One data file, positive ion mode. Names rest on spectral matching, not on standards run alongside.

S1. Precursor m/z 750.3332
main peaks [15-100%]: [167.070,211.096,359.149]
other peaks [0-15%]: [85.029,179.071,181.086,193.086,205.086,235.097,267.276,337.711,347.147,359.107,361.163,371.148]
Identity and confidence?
Unassigned. It comes off at 5.3 min.

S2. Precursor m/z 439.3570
main peaks [15-100%]: [231.174 [C16H23O+],421.347 [C30H45O+],439.358 [C30H47O2+ precursor]]
other peaks [0-15%]: [81.070 [C6H9+],95.086 [C7H11+],109.102 [C8H13+],133.101 [C10H13+],135.117 [C10H15+],185.132 [C14H17+],187.149 [C14H19+],189.164 [C14H21+],191.179 [C14H23+],199.149 [C15H19+],201.165 [C15H21+],203.180 [C15H23+],207.174 [C14H23O+],217.159 [C15H21O+],219.174 [C15H23O+]]
Which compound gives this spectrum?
The ion is C30H47O2+. It comes off at 5.3 min.

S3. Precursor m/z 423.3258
main peaks [15-100%]: [233.153 [C15H21O2+],423.324 [C29H43O2+ precursor]]
other peaks [0-15%]: [95.086 [C7H11+],119.086 [C9H11+],121.101 [C9H13+],135.116 [C10H15+],149.132 [C11H17+],163.148 [C12H19+],167.070,173.132 [C13H17+],189.163 [C14H21+],191.179 [C14H23+],201.127 [C14H17O+],201.163 [C15H21+],203.179 [C15H23+],215.143 [C15H19O+],219.137 [C14H19O2+],405.314 [C29H41O+]]
Best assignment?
The ion is C29H43O2+. It comes off at 5.3 min.

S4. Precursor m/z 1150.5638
main peaks [15-100%]: [187.060 [C8H11O5+],205.070 [C8H13O6+],405.314 [C29H41O+],423.325 [C29H43O2+]]
other peaks [0-15%]: [127.039 [C6H7O3+],133.049 [C5H9O4+],141.018 [C6H5O4+],145.049 [C6H9O4+],163.060 [C6H11O5+],191.180 [C14H23+],319.102 [C13H19O9+],337.651,337.696,360.781,441.336 [C29H45O3+],745.783,779.418,946.042]
Best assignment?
Ion C54H88NO25+, likely [M+NH4]+ of C54H84O25; structure open. It comes off at 5.3 min.

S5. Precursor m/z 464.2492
main peaks [15-100%]: [73.029,85.029 [C4H5O2+],93.070 [C7H9+],97.029 [C5H5O2+],107.086 [C8H11+],115.039 [C5H7O3+],127.039 [C6H7O3+],133.049 [C5H9O4+],135.117 [C10H15+],145.050 [C6H9O4+]]
other peaks [0-15%]: [69.034 [C4H5O+],79.055 [C6H7+],87.044 [C4H7O2+],115.046,150.076 [C5H12NO4+],163.061 [C6H11O5+],246.090,259.081 [C11H15O7+]]
Best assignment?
Level 3: C21H34O10 | [M+NH4]+ | C1C2CC=C(COC3OC(COC4OCC(O)(CO)C4O)C(O)C(O)C3O)C1C2(C)C or isomer The isomer [(1S,5R)-6,6-Dimethylbicyclo[3.1.1]hept-2-en-2-yl]methyl 6-O-alpha-L-arabinopyranosyl-beta-D-glucopyranoside (CC1(C)C2CC=C(COC3OC(COC4OCC(O)C(O)C4O)C(O)C(O)C3O)C1C2) fits about as well. Belongs to Lipids and lipid-like molecules > Prenol lipids. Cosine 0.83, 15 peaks. It comes off at 5.3 min.

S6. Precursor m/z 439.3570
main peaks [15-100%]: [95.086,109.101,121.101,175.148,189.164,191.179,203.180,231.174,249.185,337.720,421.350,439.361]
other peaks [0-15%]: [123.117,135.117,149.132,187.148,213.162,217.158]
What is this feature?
Unassigned. It comes off at 5.3 min.

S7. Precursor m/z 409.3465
main peaks [15-100%]: [163.148 [C12H19+],177.163 [C13H21+],187.148 [C14H19+],189.163 [C14H21+],201.164 [C15H21+],257.226 [C19H29+],269.226 [C20H29+],391.334,409.346 [C29H45O+ precursor]]
other peaks [0-15%]: [95.086 [C7H11+],161.133 [C12H17+],191.179 [C14H23+],203.179 [C15H23+],207.174 [C14H23O+],217.195 [C16H25+],229.195 [C17H25+],253.195 [C19H25+],255.210]
What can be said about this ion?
The ion is C29H45O+. It comes off at 5.3 min.

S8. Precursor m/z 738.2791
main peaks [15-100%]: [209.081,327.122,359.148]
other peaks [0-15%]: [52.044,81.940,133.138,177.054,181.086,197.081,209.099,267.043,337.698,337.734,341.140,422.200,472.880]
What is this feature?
No confident match or formula. It comes off at 5.3 min.

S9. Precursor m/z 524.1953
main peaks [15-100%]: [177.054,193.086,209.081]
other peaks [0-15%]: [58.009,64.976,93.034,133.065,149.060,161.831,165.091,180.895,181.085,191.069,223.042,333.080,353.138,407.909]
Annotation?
No annotation. It comes off at 5.4 min.

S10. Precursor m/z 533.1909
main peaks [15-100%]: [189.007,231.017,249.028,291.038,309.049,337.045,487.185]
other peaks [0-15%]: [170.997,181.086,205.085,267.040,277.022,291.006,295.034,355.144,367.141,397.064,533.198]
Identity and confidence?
No annotation. It comes off at 5.4 min.

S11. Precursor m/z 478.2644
main peaks [15-100%]: [93.070 [C7H9+],107.086 [C8H11+],121.101 [C9H13+],149.132 [C11H17+]]
other peaks [0-15%]: [57.071,59.009,69.070 [C5H9+],85.029,97.029 [C5H5O2+],105.070,115.039 [C5H7O3+],133.050,167.144,168.813,340.806,365.821]
Best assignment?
Ion C22H40NO10+, likely [M+NH4]+ of C22H36O10; structure open. It comes off at 5.4 min.

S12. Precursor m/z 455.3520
main peaks [15-100%]: [95.086 [C7H11+],109.102 [C8H13+],119.086 [C9H11+],121.101 [C9H13+],133.101 [C10H13+],135.117 [C10H15+],173.132 [C13H17+],185.132 [C14H17+],187.148 [C14H19+],189.164 [C14H21+],191.179 [C14H23+],199.148 [C15H19+],201.163 [C15H21+],203.179 [C15H23+],207.174 [C14H23O+],419.331 [C30H43O+],437.341 [C30H45O2+],455.351 [C30H47O3+ precursor]]
Best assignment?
The ion is C30H47O3+. Class: Prenol lipids. It comes off at 5.5 min.

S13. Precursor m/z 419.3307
main peaks [15-100%]: [419.330 [C30H43O+ precursor]]
other peaks [0-15%]: [95.086 [C7H11+],109.102 [C8H13+],135.117 [C10H15+],149.132 [C11H17+],171.117 [C13H15+],175.148 [C13H19+],183.117 [C14H15+],187.148 [C14H19+],189.163 [C14H21+],191.179 [C14H23+],197.132 [C15H17+],199.149 [C15H19+],201.163 [C15H21+],211.149 [C16H19+],215.143 [C15H19O+],229.158 [C16H21O+],401.322 [C30H41+]]
What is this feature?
The ion is C30H43O+. It comes off at 5.5 min.

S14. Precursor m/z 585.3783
main peaks [15-100%]: [189.163 [C14H21+],191.179 [C14H23+],201.127 [C14H17O+],201.163 [C15H21+],203.143 [C14H19O+],203.179 [C15H23+],215.143 [C15H19O+],217.159 [C15H21O+],233.153 [C15H21O2+],363.179,405.316 [C29H41O+],423.325 [C29H43O2+],441.336 [C29H45O3+],567.368 [C35H51O6+],585.379 [C35H53O7+ precursor]]
other peaks [0-15%]: [119.086 [C9H11+],147.117 [C11H15+],523.382]
Annotation?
The ion is C35H53O7+. It comes off at 5.5 min.

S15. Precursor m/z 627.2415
main peaks [15-100%]: [413.157 [C21H26NaO7+],430.159 [C21H27NaO8+•],627.240 [C31H40NaO12+ precursor]]
other peaks [0-15%]: [189.052 [C9H10NaO3+],219.063 [C10H12NaO4+],250.182,274.251,399.141 [C20H24NaO7+]]
What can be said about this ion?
Ion C31H40NaO12+, likely [M+Na]+ of C31H40O12; structure open. Class: Dibenzylbutane lignans. It comes off at 5.6 min.
Possible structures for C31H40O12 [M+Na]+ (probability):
- 0.27 COc1cc(C(O)C(CO)Oc2ccc(C(O)C(CO)Oc3c(OC)cc(CCCO)cc3OC)cc2OC)ccc1O
- 0.11 COc1cc(C(O)C(CO)Oc2c(OC)cc(C(O)C(CO)Oc3ccc(CCCO)cc3OC)cc2OC)ccc1O (in silico)
- 0.62 not listed

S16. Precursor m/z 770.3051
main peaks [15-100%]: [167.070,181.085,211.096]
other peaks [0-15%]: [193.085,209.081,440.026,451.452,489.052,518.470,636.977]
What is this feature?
Unknown. It comes off at 5.6 min.

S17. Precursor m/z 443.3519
main peaks [15-100%]: [111.081 [C7H11O+],127.075 [C7H11O2+],147.117 [C11H15+],189.164 [C14H21+],191.180 [C14H23+],207.174 [C14H23O+],221.153 [C14H21O2+],235.169 [C15H23O2+],299.237 [C21H31O+],317.247 [C21H33O2+],425.341 [C29H45O2+],443.351 [C29H47O3+ precursor]]
other peaks [0-15%]: [109.065 [C7H9O+],135.117 [C10H15+],179.143 [C12H19O+],201.163 [C15H21+],239.163,407.331 [C29H43O+]]
Best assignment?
The ion is C29H47O3+. It comes off at 5.6 min.

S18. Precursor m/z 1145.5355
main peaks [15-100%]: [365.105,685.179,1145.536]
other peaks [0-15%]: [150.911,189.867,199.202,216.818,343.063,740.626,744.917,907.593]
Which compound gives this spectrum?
Not annotated. It comes off at 5.6 min.

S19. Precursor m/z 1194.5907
main peaks [15-100%]: [85.029 [C4H5O2+],97.029 [C5H5O2+],127.039 [C6H7O3+],141.018 [C6H5O4+],145.049 [C6H9O4+],163.060 [C6H11O5+],191.180 [C14H23+],497.361 [C32H49O4+]]
other peaks [0-15%]: [91.039 [C3H7O3+],159.029 [C6H7O5+],321.082 [C12H17O10+],339.092 [C12H19O11+],407.331 [C29H43O+],419.331 [C30H43O+],437.340 [C30H45O2+],467.352 [C31H47O3+],479.350 [C32H47O3+],485.361 [C31H49O4+]]
Annotation?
Ion C56H92NO26+, likely [M+NH4]+ of C56H88O26; structure open. It comes off at 5.6 min.

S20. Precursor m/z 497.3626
main peaks [15-100%]: [121.101 [C9H13+],135.117 [C10H15+],191.179 [C14H23+],203.179 [C15H23+],217.159 [C15H21O+],497.362 [C32H49O4+ precursor]]
other peaks [0-15%]: [95.086 [C7H11+],109.102 [C8H13+],119.086 [C9H11+],147.117 [C11H15+],189.164 [C14H21+],201.163,203.143 [C14H19O+],215.143 [C15H19O+],229.158 [C16H21O+],261.148,307.192,437.342 [C30H45O2+]]
Annotation?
The ion is C32H49O4+. Class: Prenol lipids. It comes off at 5.6 min.

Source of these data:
Source: Camellia japonica
Instrument: Orbitrap Fusion
Study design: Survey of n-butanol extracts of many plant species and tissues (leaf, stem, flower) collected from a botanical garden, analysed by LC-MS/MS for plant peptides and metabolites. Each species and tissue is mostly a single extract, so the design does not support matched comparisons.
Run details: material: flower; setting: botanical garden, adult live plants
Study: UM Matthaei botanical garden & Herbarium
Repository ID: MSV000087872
